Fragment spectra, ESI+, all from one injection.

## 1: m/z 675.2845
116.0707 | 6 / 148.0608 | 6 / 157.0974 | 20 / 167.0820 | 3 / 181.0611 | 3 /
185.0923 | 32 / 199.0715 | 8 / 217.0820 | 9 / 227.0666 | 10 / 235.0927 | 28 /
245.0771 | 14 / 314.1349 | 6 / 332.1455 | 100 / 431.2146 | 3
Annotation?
Composition C27H43N6O14+; not identified further. Likely class: Polypeptides. RT = 82 s.
Fragment ions: 116.0707 C5H10NO2+ | 148.0608 C5H10NO4+ | 157.0974 C7H13N2O2+ | 185.0923 C8H13N2O3+ | 199.0715 C8H11N2O4+ | 217.0820 C8H13N2O5+ | 227.0666 C9H11N2O5+ | 235.0927 C8H15N2O6+ | 245.0771 C9H13N2O6+ | 314.1349 C13H20N3O6+ | 332.1455 C13H22N3O7+

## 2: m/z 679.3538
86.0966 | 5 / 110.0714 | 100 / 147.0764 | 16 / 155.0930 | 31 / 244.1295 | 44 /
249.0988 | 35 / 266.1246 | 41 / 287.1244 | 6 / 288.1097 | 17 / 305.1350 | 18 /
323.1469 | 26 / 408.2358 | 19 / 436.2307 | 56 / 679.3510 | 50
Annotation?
Ion C29H47N10O9+, likely [M+H]+ of C29H46N10O9; structure open. RT = 67 s.
Fragment ions: 86.0966 C5H12N+ | 110.0714 C5H8N3+ | 147.0764 C5H11N2O3+ | 155.0930 C6H11N4O+ | 244.1295 C10H18N3O4+ | 249.0988 C11H13N4O3+ | 288.1097 C13H14N5O3+ | 679.3510 C29H47N10O9+ (precursor)
Structure candidates for C29H46N10O9 [M+H]+, most likely first: CC(C)CC(NC(=O)CNC(=O)C(CCC(N)=O)NC(=O)C(N)Cc1cnc[nH]1)C(=O)N1CCCC1C(=O)NC(CCC(N)=O)C(=O)O (0.30) | CCC(C)C(NC(=O)CNC(=O)C(CCC(N)=O)NC(=O)C(N)Cc1cnc[nH]1)C(=O)N1CCCC1C(=O)NC(CCC(N)=O)C(=O)O (in silico) (0.05) | not listed (0.65)

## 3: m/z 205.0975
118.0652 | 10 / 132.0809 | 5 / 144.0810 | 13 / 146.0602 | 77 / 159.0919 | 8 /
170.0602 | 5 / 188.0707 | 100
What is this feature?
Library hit: Tryptophan; C11H12N2O2; [M+H]+; NC(Cc1c[nH]c2ccccc12)C(=O)O. The spectrum does not separate it from O=C(O)CNCc1c[nH]c2ccccc12. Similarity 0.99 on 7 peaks. RT = 62 s.
Fragment ions: 118.0652 C8H8N+ (C3H5NO2 lost) | 132.0809 C9H10N+ (C2H3NO2 lost) | 144.0810 C10H10N+ (CH3NO2 lost) | 146.0602 C9H8NO+ (C2H5NO lost) | 159.0919 C10H11N2+ (CH2O2 lost) | 170.0602 C11H8NO+ (H2O + NH3 lost) | 188.0707 C11H10NO2+ (NH3 lost)

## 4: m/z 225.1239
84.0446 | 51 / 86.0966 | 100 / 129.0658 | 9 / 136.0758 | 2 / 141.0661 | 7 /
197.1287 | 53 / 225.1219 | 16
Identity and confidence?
Composition C11H17N2O3+; not identified further. Likely class: Carboxylic acids and derivatives. RT = 77 s.
Fragment ions: 84.0446 C4H6NO+ (C7H11NO2 lost) | 86.0966 C5H12N+ (C6H5NO3 lost) | 129.0658 C5H9N2O2+ (C6H8O lost) | 141.0661 C6H9N2O2+ (C5H8O lost) | 197.1287 C10H17N2O2+ (CO lost) | 225.1219 C11H17N2O3+ (precursor)

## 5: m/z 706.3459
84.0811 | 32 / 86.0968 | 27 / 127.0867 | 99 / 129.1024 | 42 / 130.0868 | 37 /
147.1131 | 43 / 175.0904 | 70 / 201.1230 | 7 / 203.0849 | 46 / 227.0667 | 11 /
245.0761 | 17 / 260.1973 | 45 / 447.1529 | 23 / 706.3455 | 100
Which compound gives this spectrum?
Ion C29H52N7O11S+, likely [M+H]+ of C29H51N7O11S; structure open. Likely class: Polypeptides. RT = 89 s.
Fragment ions: 84.0811 C5H10N+ | 86.0968 C5H12N+ | 127.0867 C6H11N2O+ | 129.1024 C6H13N2O+ | 130.0868 C6H12NO2+ | 147.1131 C6H15N2O2+ | 175.0904 C7H15N2OS+ | 201.1230 C9H17N2O3+ | 227.0667 C9H11N2O5+ | 260.1973 C12H26N3O3+ | 706.3455 C29H52N7O11S+ (precursor)

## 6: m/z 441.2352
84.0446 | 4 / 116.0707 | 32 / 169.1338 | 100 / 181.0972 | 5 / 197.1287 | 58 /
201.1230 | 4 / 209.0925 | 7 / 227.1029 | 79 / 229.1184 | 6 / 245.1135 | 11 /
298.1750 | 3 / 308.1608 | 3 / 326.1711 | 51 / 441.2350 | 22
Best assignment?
Ion C20H33N4O7+, likely [M+H]+ of C20H32N4O7; structure open. Likely class: Polypeptides. RT = 69 s.
Fragment ions: 84.0446 C4H6NO+ | 116.0707 C5H10NO2+ | 169.1338 C9H17N2O+ | 181.0972 C9H13N2O2+ | 197.1287 C10H17N2O2+ | 201.1230 C9H17N2O3+ | 209.0925 C10H13N2O3+ | 227.1029 C10H15N2O4+ | 229.1184 C10H17N2O4+ | 245.1135 C10H17N2O5+ (C10H16N2O2 lost) | 326.1711 C15H24N3O5+ (C5H9NO2 lost) | 441.2350 C20H33N4O7+ (precursor)
Structure candidates for C20H32N4O7 [M+H]+, most likely first: CC(C)C(NC(=O)C1CCCN1)C(=O)NC(CCC(=O)O)C(=O)N1CCCC1C(=O)O (in silico) (0.22) | not listed (0.78)

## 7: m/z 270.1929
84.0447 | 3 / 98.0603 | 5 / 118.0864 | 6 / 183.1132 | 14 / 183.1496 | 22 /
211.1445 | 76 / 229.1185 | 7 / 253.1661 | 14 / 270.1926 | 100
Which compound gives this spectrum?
Ion C12H24N5O2+, likely [M+H]+ of C12H23N5O2; structure open. Likely class: Carboxylic acids and derivatives. RT = 61 s.
Fragment ions: 84.0447 C4H6NO+ (C8H18N4O lost) | 98.0603 C5H8NO+ (C7H16N4O lost) | 118.0864 C5H12NO2+ (C7H12N4 lost) | 183.1132 C9H15N2O2+ (C3H9N3 lost) | 183.1496 C10H19N2O+ (C2H5N3O lost) | 211.1445 C11H19N2O2+ (CH5N3 lost) | 253.1661 C12H21N4O2+ (NH3 lost) | 270.1926 C12H24N5O2+ (precursor)
Structure candidates for C12H23N5O2 [M+H]+, most likely first: cyclo(L-Leu-Arg), CC(C)CC1NC(=O)C(CCCNC(=N)N)NC1=O (0.42) | CCC(C)C1NC(=O)C(CCCNC(=N)N)NC1=O (in silico) (0.08) | not listed (0.50)

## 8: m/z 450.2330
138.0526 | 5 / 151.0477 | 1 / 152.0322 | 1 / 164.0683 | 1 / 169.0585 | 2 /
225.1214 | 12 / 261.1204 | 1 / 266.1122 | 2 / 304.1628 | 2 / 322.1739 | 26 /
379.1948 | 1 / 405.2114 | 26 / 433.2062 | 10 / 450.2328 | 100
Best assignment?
Ion C19H33N5NaO6+, likely [M+Na]+ of C19H33N5O6; structure open. Likely class: Polypeptides. RT = 64 s.
Fragment ions: 138.0526 C5H9NNaO2+ | 152.0322 C5H7NNaO3+ | 164.0683 C7H11NNaO2+ | 169.0585 C5H10N2NaO3+ | 225.1214 C9H18N2NaO3+ | 266.1122 C10H17N3NaO4+ (C9H16N2O2 lost) | 379.1948 C16H28N4NaO5+ (C3H5NO lost) | 405.2114 C18H30N4NaO5+ (CH3NO lost) | 433.2062 C19H30N4NaO6+ (NH3 lost) | 450.2328 C19H33N5NaO6+ (precursor)
Structure candidates for C19H33N5O6 [M+Na]+, most likely first: CC(C)CC(NC(=O)C(C)N)C(=O)N1CCCC1C(=O)NC(CCC(N)=O)C(=O)O (in silico) (0.14) | CCC(C)C(NC(=O)C(C)N)C(=O)N1CCCC1C(=O)NC(CCC(N)=O)C(=O)O (in silico) (0.05) | not listed (0.81)

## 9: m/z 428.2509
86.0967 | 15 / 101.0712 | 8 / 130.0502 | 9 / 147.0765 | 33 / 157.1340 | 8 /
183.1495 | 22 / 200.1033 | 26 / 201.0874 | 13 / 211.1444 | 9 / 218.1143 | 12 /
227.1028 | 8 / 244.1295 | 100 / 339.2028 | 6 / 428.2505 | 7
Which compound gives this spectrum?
Ion C19H34N5O6+, likely [M+H]+ of C19H33N5O6; structure open. Likely class: Polypeptides. RT = 51 s.
Fragment ions: 86.0967 C5H12N+ | 101.0712 C4H9N2O+ | 130.0502 C5H8NO3+ | 147.0765 C5H11N2O3+ | 157.1340 C8H17N2O+ | 183.1495 C10H19N2O+ | 200.1033 C8H14N3O3+ | 201.0874 C8H13N2O4+ | 211.1444 C11H19N2O2+ | 218.1143 C8H16N3O4+ | 227.1028 C10H15N2O4+ | 244.1295 C10H18N3O4+ (C9H16N2O2 lost) | 339.2028 C16H27N4O4+ (C3H7NO2 lost) | 428.2505 C19H34N5O6+ (precursor)
Structure candidates for C19H33N5O6 [M+H]+, most likely first: CCC(C)C(NC(=O)C(C)N)C(=O)N1CCCC1C(=O)NC(CCC(N)=O)C(=O)O (in silico) (0.06) | CCC(C)C(NC(=O)C1CCCN1)C(=O)NC(CCC(N)=O)C(=O)NC(C)C(=O)O (0.06) | CC(C)CC(NC(=O)C(C)N)C(=O)N1CCCC1C(=O)NC(CCC(N)=O)C(=O)O (in silico) (0.05) | not listed (0.83)

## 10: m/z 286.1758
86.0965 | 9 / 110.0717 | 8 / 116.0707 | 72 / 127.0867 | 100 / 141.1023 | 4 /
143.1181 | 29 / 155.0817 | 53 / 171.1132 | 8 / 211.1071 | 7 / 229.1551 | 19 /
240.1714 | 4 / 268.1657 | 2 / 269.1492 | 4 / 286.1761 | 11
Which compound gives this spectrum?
Ion C13H24N3O4+, likely [M+H]+ of C13H23N3O4; structure open. Likely class: Polypeptides. RT = 58 s.
Fragment ions: 86.0965 C5H12N+ | 110.0717 C5H8N3+ (C8H16O4 lost) | 116.0707 C5H10NO2+ (C8H14N2O2 lost) | 127.0867 C6H11N2O+ (C7H13NO3 lost) | 141.1023 C7H13N2O+ (C6H11NO3 lost) | 143.1181 C7H15N2O+ (C6H9NO3 lost) | 155.0817 C7H11N2O2+ (C6H13NO2 lost) | 171.1132 C8H15N2O2+ (C5H9NO2 lost) | 211.1071 C10H15N2O3+ (C3H9NO lost) | 229.1551 C11H21N2O3+ (C2H3NO lost) | 269.1492 C13H21N2O4+ (NH3 lost) | 286.1761 C13H24N3O4+ (precursor)
Structure candidates for C13H23N3O4 [M+H]+, most likely first: Gly-Pro-Ile, CCC(C)C(NC(=O)C1CCCN1C(=O)CN)C(=O)O (0.20) | Gly-Pro-Leu, CC(C)CC(NC(=O)C1CCCN1C(=O)CN)C(=O)O (0.17) | not listed (0.63)

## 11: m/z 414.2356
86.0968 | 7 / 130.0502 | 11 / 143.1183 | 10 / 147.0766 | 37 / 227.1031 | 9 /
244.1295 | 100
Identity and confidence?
Ion C18H32N5O6+, likely [M+H]+ of C18H31N5O6; structure open. Likely class: Polypeptides. RT = 70 s.
Fragment ions: 86.0968 C5H12N+ | 130.0502 C5H8NO3+ | 143.1183 C7H15N2O+ | 147.0766 C5H11N2O3+ | 227.1031 C10H15N2O4+ (C8H17N3O2 lost) | 244.1295 C10H18N3O4+ (C8H14N2O2 lost)
Structure candidates for C18H31N5O6 [M+H]+, most likely first: CC(C)CC(NC(=O)CN)C(=O)N1CCCC1C(=O)NC(CCC(N)=O)C(=O)O (in silico) (0.06) | CCC(C)C(NC(=O)CN)C(=O)N1CCCC1C(=O)NC(CCC(N)=O)C(=O)O (in silico) (0.05) | not listed (0.89)

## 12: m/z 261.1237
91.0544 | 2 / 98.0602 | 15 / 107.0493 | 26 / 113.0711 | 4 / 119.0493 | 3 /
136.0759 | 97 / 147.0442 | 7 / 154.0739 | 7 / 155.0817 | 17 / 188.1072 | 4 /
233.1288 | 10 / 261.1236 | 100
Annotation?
Level 2: cyclo(tyrosyl-prolyl) | C14H16N2O3 | [M+H]+ | O=C1C(Cc2ccc(O)cc2)N=C(O)C2CCCN12. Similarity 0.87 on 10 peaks. RT = 90 s.
Fragment ions: 98.0602 C5H8NO+ (C9H9NO2 lost) | 107.0493 C7H7O+ hydroxybenzyl | 113.0711 C5H9N2O+ (C9H8O2 lost) | 119.0493 C8H7O+ (C6H10N2O2 lost) | 136.0759 C8H10NO+ tyrosine immonium | 147.0442 C9H7O2+ (C5H10N2O lost) | 155.0817 C7H11N2O2+ from *C1N=C(O)C2CCCN2C1=O | 188.1072 C12H14NO+ (C2H3NO2 lost) | 233.1288 C13H17N2O2+ (CO lost) | 261.1236 C14H17N2O3+ (precursor)

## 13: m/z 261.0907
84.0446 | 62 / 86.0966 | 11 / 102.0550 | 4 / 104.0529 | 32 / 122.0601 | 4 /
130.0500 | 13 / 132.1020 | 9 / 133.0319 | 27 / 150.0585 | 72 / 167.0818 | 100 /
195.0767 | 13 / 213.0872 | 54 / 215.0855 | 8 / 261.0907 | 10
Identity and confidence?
[M+H]+ of PyroGlu-Met (C10H16N2O4S); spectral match. C1CC(=O)NC1C(=O)NC(CCSC)C(=O)O. RT = 61 s.
Fragment ions: 84.0446 C4H6NO+ from *C1CCC(=O)N1 | 86.0966 C5H12N+ (C5H5NO4S lost) | 102.0550 C4H8NO2+ (C6H9NO2S lost) | 104.0529 C4H10NS+ (C6H7NO4 lost) | 122.0601 C7H8NO+ (C3H9NO3S lost) | 130.0500 C5H8NO3+ (C5H9NOS lost) | 132.1020 C6H14NO2+ (C4H3NO2S lost) | 133.0319 C5H9O2S+ from *C(CCSC)C(=O)O | 150.0585 C5H12NO2S+ from *NC(CCSC)C(=O)O | 167.0818 C8H11N2O2+ (C2H6O2S lost) | 195.0767 C9H11N2O3+ (CH6OS lost) | 213.0872 C9H13N2O4+ (CH4S lost) | 215.0855 C9H15N2O2S+ (CH2O2 lost) | 261.0907 C10H17N2O4S+ (precursor)

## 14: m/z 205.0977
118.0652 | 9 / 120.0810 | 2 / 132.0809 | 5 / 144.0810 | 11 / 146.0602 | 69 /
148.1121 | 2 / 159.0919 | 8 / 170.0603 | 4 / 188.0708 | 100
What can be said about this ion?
[M+H]+, C11H12N2O2, NC(Cc1c[nH]c2ccccc12)C(=O)O, Tryptophan [level 2] The isomer O=C(O)CNCc1c[nH]c2ccccc12 fits about as well. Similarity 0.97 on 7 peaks. RT = 84 s.
Fragment ions: 118.0652 C8H8N+ (C3H5NO2 lost) | 132.0809 C9H10N+ (C2H3NO2 lost) | 144.0810 C10H10N+ (CH3NO2 lost) | 146.0602 C9H8NO+ (C2H5NO lost) | 159.0919 C10H11N2+ (CH2O2 lost) | 170.0603 C11H8NO+ (H2O + NH3 lost) | 188.0708 C11H10NO2+ (NH3 lost)

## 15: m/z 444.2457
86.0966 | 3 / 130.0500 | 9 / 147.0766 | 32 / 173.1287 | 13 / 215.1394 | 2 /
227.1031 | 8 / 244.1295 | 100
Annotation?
Ion C19H34N5O7+, likely [M+H]+ of C19H33N5O7; structure open. RT = 62 s.
Fragment ions: 130.0500 C5H8NO3+ | 147.0766 C5H11N2O3+ | 173.1287 C8H17N2O2+ | 227.1031 C10H15N2O4+ | 244.1295 C10H18N3O4+
Structure candidates for C19H33N5O7 [M+H]+, most likely first: CCC(C)C(NC(=O)C(N)CO)C(=O)N1CCCC1C(=O)NC(CCC(N)=O)C(=O)O (in silico) (0.13) | CC(C)CC(NC(=O)C(N)CO)C(=O)N1CCCC1C(=O)NC(CCC(N)=O)C(=O)O (in silico) (0.06) | not listed (0.81)

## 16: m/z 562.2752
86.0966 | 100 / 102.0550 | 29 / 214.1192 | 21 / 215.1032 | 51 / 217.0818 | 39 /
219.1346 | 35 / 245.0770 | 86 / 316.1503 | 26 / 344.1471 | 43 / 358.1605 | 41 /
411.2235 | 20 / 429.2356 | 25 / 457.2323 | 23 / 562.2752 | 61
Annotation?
Ion C23H40N5O11+, likely [M+H]+ of C23H39N5O11; structure open. RT = 68 s.
Fragment ions: 86.0966 C5H12N+ | 102.0550 C4H8NO2+ | 214.1192 C9H16N3O3+ | 215.1032 C9H15N2O4+ | 217.0818 C8H13N2O5+ | 219.1346 C9H19N2O4+ | 245.0770 C9H13N2O6+ | 316.1503 C13H22N3O6+ | 358.1605 C15H24N3O7+ | 562.2752 C23H40N5O11+ (precursor)

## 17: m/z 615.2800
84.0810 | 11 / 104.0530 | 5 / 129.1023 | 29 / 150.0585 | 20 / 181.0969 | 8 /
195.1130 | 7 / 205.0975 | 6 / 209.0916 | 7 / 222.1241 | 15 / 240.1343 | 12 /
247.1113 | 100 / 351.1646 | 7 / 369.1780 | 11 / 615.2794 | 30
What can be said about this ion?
Ion C26H43N6O9S+, likely [M+H]+ of C26H42N6O9S; structure open. Likely class: Polypeptides. RT = 88 s.
Fragment ions: 84.0810 C5H10N+ | 104.0530 C4H10NS+ | 129.1023 C6H13N2O+ | 150.0585 C5H12NO2S+ | 181.0969 C9H13N2O2+ | 195.1130 C10H15N2O2+ | 205.0975 C11H13N2O2+ | 209.0916 C10H13N2O3+ | 222.1241 C11H16N3O2+ | 240.1343 C11H18N3O3+ | 351.1646 C15H27O9+ | 369.1780 C16H25N4O6+ | 615.2794 C26H43N6O9S+ (precursor)
Structure candidates for C26H42N6O9S [M+H]+, most likely first: CSCCC(NC(=O)C1CCCN1C(=O)C(CCC(=O)O)NC(=O)C(CCCCN)NC(=O)C1CCC(=O)N1)C(=O)O (in silico) (0.23) | not listed (0.77)

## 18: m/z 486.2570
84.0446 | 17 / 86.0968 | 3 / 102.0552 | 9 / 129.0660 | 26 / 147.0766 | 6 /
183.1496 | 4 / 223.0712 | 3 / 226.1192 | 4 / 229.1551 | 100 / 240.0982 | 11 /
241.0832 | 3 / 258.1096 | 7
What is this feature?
Composition C21H36N5O8+; not identified further. RT = 84 s.
Fragment ions: 84.0446 C4H6NO+ | 102.0552 C4H8NO2+ | 129.0660 C5H9N2O2+ | 147.0766 C5H11N2O3+ | 229.1551 C11H21N2O3+ | 240.0982 C10H14N3O4+ | 258.1096 C10H16N3O5+

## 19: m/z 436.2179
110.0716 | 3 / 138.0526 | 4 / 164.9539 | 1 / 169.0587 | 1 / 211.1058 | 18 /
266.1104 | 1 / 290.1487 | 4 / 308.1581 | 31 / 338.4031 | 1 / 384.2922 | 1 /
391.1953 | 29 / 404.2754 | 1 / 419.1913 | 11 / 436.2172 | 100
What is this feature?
Ion C18H31N5NaO6+, likely [M+Na]+ of C18H31N5O6; structure open. Likely class: Polypeptides. RT = 71 s.
Fragment ions: 110.0716 C5H8N3+ | 138.0526 C5H9NNaO2+ | 169.0587 C5H10N2NaO3+ | 211.1058 C8H16N2NaO3+ | 290.1487 C13H21N3NaO3+ (C5H10N2O3 lost) | 391.1953 C17H28N4NaO5+ (CH3NO lost) | 419.1913 C18H28N4NaO6+ (NH3 lost) | 436.2172 C18H31N5NaO6+ (precursor)
Structure candidates for C18H31N5O6 [M+Na]+, most likely first: CC(C)CC(N)C(=O)NCC(=O)N1CCCC1C(=O)NC(CCC(N)=O)C(=O)O (in silico) (0.07) | CCC(C)C(N)C(=O)NCC(=O)N1CCCC1C(=O)NC(CCC(N)=O)C(=O)O (in silico) (0.03) | not listed (0.90)

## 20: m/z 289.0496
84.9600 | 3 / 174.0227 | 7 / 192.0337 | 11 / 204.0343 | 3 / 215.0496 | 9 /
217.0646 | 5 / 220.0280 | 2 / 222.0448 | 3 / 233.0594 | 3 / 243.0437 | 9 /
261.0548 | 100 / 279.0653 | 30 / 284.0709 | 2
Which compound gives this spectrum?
No annotation. RT = 66 s

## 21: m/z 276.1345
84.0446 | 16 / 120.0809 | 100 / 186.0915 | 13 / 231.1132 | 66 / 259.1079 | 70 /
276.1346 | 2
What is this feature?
Composition C14H18N3O3+; not identified further. RT = 72 s.
Fragment ions: 84.0446 C4H6NO+ (C10H12N2O2 lost) | 120.0809 C8H10N+ (C6H8N2O3 lost) | 186.0915 C12H12NO+ (C2H6N2O2 lost) | 231.1132 C13H15N2O2+ (CH3NO lost) | 259.1079 C14H15N2O3+ (NH3 lost) | 276.1346 C14H18N3O3+ (precursor)
Structure candidates for C14H17N3O3 [M+H]+, most likely first: Cyclo(S-Phe-S-Gln), NC(=O)CCC1NC(=O)C(Cc2ccccc2)NC1=O (0.30) | not listed (0.70)

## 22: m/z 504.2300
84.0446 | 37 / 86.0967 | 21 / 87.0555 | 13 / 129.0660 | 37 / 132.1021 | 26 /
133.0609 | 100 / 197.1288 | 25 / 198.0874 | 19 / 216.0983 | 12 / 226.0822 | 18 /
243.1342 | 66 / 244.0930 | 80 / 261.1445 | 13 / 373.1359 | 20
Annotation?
Ion C20H34N5O10+, likely [M+H]+ of C20H33N5O10; structure open. RT = 83 s.
Fragment ions: 84.0446 C4H6NO+ | 86.0967 C5H12N+ | 87.0555 C3H7N2O+ | 129.0660 C5H9N2O2+ | 132.1021 C6H14NO2+ | 133.0609 C4H9N2O3+ | 197.1288 C10H17N2O2+ | 198.0874 C8H12N3O3+ | 216.0983 C8H14N3O4+ | 226.0822 C9H12N3O4+ | 243.1342 C11H19N2O4+ | 244.0930 C9H14N3O5+ | 261.1445 C11H21N2O5+ | 373.1359 C14H21N4O8+ (C6H13NO2 lost)

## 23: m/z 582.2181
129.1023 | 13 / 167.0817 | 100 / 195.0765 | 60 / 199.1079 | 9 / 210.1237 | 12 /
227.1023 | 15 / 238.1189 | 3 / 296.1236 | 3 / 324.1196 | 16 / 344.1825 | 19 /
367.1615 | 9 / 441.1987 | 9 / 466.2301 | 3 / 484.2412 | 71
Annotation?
Ion C21H37N5O12P+, likely [M+H]+ of C21H36N5O12P; structure open. RT = 65 s.
Fragment ions: 129.1023 C6H13N2O+ | 167.0817 C8H11N2O2+ | 195.0765 C9H11N2O3+ | 199.1079 C9H15N2O3+ | 210.1237 C10H16N3O2+ | 227.1023 C10H15N2O4+ | 441.1987 C19H29N4O8+ (C2H8NO4P lost) | 484.2412 C21H34N5O8+ (H3PO4 lost)

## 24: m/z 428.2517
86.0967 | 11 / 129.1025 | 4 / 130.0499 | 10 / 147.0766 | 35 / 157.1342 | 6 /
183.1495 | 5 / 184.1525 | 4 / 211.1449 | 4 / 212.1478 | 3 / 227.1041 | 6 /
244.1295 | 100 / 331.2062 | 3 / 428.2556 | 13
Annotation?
Ion C19H34N5O6+, likely [M+H]+ of C19H33N5O6; structure open. Likely class: Polypeptides. RT = 74 s.
Fragment ions: 86.0967 C5H12N+ | 130.0499 C5H8NO3+ | 147.0766 C5H11N2O3+ | 157.1342 C8H17N2O+ | 183.1495 C10H19N2O+ | 211.1449 C11H19N2O2+ | 244.1295 C10H18N3O4+ (C9H16N2O2 lost) | 428.2556 C19H34N5O6+ (precursor)
Structure candidates for C19H33N5O6 [M+H]+, most likely first: CCC(C)C(NC(=O)C(C)N)C(=O)N1CCCC1C(=O)NC(CCC(N)=O)C(=O)O (in silico) (0.10) | CC(C)CC(NC(=O)C(C)N)C(=O)N1CCCC1C(=O)NC(CCC(N)=O)C(=O)O (in silico) (0.07) | not listed (0.83)

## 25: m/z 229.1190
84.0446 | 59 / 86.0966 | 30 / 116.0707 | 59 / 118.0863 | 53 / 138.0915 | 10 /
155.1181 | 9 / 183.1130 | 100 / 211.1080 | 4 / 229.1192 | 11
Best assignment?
Level 3: C10H16N2O4 | [M+H]+ | Pyroglutamylvaline or isomer | OC(=O)C(NC(=O)C1CCC(=O)N1)C(C)C. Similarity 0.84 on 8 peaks. RT = 60 s.
Fragment ions: 84.0446 C4H6NO+ (C6H11NO3 lost) | 86.0966 C5H12N+ (C5H5NO4 lost) | 116.0707 C5H10NO2+ (C5H7NO2 lost) | 118.0863 C5H12NO2+ (C5H5NO2 lost) | 138.0915 C8H12NO+ (C2H5NO3 lost) | 155.1181 C8H15N2O+ (C2H2O3 lost) | 183.1130 C9H15N2O2+ (CH2O2 lost) | 211.1080 C10H15N2O3+ (H2O lost) | 229.1192 C10H17N2O4+ (precursor)

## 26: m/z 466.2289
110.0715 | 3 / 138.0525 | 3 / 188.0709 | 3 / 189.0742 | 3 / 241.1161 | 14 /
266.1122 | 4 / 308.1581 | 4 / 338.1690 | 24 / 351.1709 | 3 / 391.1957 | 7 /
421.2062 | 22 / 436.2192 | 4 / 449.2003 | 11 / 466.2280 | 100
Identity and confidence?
Ion C19H33N5NaO7+, likely [M+Na]+ of C19H33N5O7; structure open. RT = 64 s.
Fragment ions: 110.0715 C5H8N3+ | 138.0525 C5H9NNaO2+ | 188.0709 C11H10NO2+ | 241.1161 C9H18N2NaO4+ | 266.1122 C10H17N3NaO4+ | 391.1957 C17H28N4NaO5+ (C2H5NO2 lost) | 421.2062 C18H30N4NaO6+ (CH3NO lost) | 436.2192 C18H31N5NaO6+ (CH2O lost) | 449.2003 C19H30N4NaO7+ (NH3 lost) | 466.2280 C19H33N5NaO7+ (precursor)

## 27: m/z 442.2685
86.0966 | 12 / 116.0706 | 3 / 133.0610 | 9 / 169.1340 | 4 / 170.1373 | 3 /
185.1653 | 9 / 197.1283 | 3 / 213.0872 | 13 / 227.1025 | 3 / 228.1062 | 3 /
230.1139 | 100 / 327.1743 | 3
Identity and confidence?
Ion C20H36N5O6+, likely [M+H]+ of C20H35N5O6; structure open. RT = 56 s.
Fragment ions: 86.0966 C5H12N+ | 133.0610 C4H9N2O3+ | 185.1653 C10H21N2O+ | 213.0872 C9H13N2O4+ | 230.1139 C9H16N3O4+
Structure candidates for C20H35N5O6 [M+H]+, most likely first: CCC(C)C(N)C(=O)NC(C(=O)N1CCCC1C(=O)NC(CC(N)=O)C(=O)O)C(C)C (in silico) (0.10) | CC(C)CC(N)C(=O)NC(C(=O)N1CCCC1C(=O)NC(CC(N)=O)C(=O)O)C(C)C (in silico) (0.07) | not listed (0.83)

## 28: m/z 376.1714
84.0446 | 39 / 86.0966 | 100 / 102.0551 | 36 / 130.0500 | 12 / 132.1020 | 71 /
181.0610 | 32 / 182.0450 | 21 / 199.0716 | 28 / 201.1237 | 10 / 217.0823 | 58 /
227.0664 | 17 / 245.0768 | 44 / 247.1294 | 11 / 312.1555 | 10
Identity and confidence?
Ion C15H26N3O8+, likely [M+H]+ of C15H25N3O8; structure open. Likely class: Polypeptides. RT = 60 s.
Fragment ions: 84.0446 C4H6NO+ | 86.0966 C5H12N+ | 102.0551 C4H8NO2+ | 130.0500 C5H8NO3+ | 132.1020 C6H14NO2+ | 181.0610 C8H9N2O3+ (C7H17NO5 lost) | 182.0450 C8H8NO4+ (C7H18N2O4 lost) | 199.0716 C8H11N2O4+ (C7H15NO4 lost) | 201.1237 C9H17N2O3+ (C6H9NO5 lost) | 217.0823 C8H13N2O5+ (C7H13NO3 lost) | 227.0664 C9H11N2O5+ (C6H15NO3 lost) | 245.0768 C9H13N2O6+ (C6H13NO2 lost) | 247.1294 C10H19N2O5+ (C5H7NO3 lost) | 312.1555 C14H22N3O5+ (CH2O2 + H2O lost)

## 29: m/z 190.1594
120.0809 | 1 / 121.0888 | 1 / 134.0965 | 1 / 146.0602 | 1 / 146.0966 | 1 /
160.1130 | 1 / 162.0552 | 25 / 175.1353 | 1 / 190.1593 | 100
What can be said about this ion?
Unknown. RT = 86 s

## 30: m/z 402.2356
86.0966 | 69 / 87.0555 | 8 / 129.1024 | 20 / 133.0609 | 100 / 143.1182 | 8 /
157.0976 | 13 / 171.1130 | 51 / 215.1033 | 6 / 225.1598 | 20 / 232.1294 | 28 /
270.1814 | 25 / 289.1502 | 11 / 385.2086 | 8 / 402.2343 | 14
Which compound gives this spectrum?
Ion C17H32N5O6+, likely [M+H]+ of C17H31N5O6; structure open. Likely class: Polypeptides. RT = 63 s.
Fragment ions: 86.0966 C5H12N+ | 87.0555 C3H7N2O+ | 129.1024 C6H13N2O+ | 133.0609 C4H9N2O3+ | 143.1182 C7H15N2O+ | 157.0976 C7H13N2O2+ | 171.1130 C8H15N2O2+ | 215.1033 C9H15N2O4+ (C8H17N3O2 lost) | 225.1598 C12H21N2O2+ (C5H11N3O4 lost) | 232.1294 C9H18N3O4+ (C8H14N2O2 lost) | 270.1814 C13H24N3O3+ (C4H8N2O3 lost) | 289.1502 C11H21N4O5+ (C6H11NO lost) | 385.2086 C17H29N4O6+ (NH3 lost) | 402.2343 C17H32N5O6+ (precursor)
Structure candidates for C17H31N5O6 [M+H]+, most likely first: CCC(C)C(N)C(=O)NCC(=O)NC(C(=O)NC(CC(N)=O)C(=O)O)C(C)C (in silico) (0.07) | CC(C)CC(N)C(=O)NCC(=O)NC(C(=O)NC(CC(N)=O)C(=O)O)C(C)C (in silico) (0.05) | not listed (0.88)

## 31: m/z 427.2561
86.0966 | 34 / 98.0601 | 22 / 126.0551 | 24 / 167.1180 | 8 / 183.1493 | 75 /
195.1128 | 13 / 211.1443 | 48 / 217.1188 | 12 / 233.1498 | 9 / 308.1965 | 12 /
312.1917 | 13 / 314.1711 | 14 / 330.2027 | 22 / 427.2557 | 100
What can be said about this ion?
Ion C20H35N4O6+, likely [M+H]+ of C20H34N4O6; structure open. Likely class: Polypeptides. RT = 87 s.
Fragment ions: 86.0966 C5H12N+ | 98.0601 C5H8NO+ | 126.0551 C6H8NO2+ | 167.1180 C9H15N2O+ | 183.1493 C10H19N2O+ | 195.1128 C10H15N2O2+ | 211.1443 C11H19N2O2+ | 217.1188 C9H17N2O4+ | 233.1498 C10H21N2O4+ (C10H14N2O2 lost) | 308.1965 C16H26N3O3+ (C4H9NO3 lost) | 312.1917 C15H26N3O4+ (C5H9NO2 lost) | 314.1711 C14H24N3O5+ (C6H11NO lost) | 330.2027 C15H28N3O5+ (C5H7NO lost) | 427.2557 C20H35N4O6+ (precursor)
Structure candidates for C20H34N4O6 [M+H]+, most likely first: CC(C)CC(NC(=O)C1CCCN1C(=O)C1CCCN1)C(=O)NC(C(=O)O)C(C)O (in silico) (0.10) | CCC(C)C(NC(=O)C1CCCN1C(=O)C1CCCN1)C(=O)NC(C(=O)O)C(C)O (in silico) (0.06) | not listed (0.84)

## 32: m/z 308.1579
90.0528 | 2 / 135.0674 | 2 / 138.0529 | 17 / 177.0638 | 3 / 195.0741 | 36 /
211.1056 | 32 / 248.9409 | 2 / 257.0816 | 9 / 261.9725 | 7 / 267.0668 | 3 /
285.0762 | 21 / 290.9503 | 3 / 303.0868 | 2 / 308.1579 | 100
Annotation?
Ion C13H23N3NaO4+, likely [M+Na]+ of C13H23N3O4; structure open. Likely class: Polypeptides. This ion alone may not settle the call. RT = 62 s.
Fragment ions: 138.0529 C5H9NNaO2+ (C8H14N2O2 lost) | 177.0638 C7H10N2NaO2+ (C6H13NO2 lost) | 195.0741 C7H12N2NaO3+ (C6H11NO lost) | 211.1056 C8H16N2NaO3+ (C5H7NO lost) | 308.1579 C13H23N3NaO4+ (precursor)

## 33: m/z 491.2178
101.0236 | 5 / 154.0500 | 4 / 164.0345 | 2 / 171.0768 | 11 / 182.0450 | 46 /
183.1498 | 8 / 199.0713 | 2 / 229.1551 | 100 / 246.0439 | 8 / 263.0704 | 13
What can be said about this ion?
Composition C20H35N4O8S+; not identified further. Likely class: Polypeptides. RT = 87 s.
Fragment ions: 101.0236 C4H5O3+ | 171.0768 C7H11N2O3+ | 182.0450 C8H8NO4+ | 183.1498 C10H19N2O+ | 229.1551 C11H21N2O3+ | 246.0439 C9H12NO5S+

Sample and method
The study covers: Pseudomonas, Bacillus
Acquired on: Q Exactive
Time: 48 hours
Project: Pseud Bac timecourse
Accession: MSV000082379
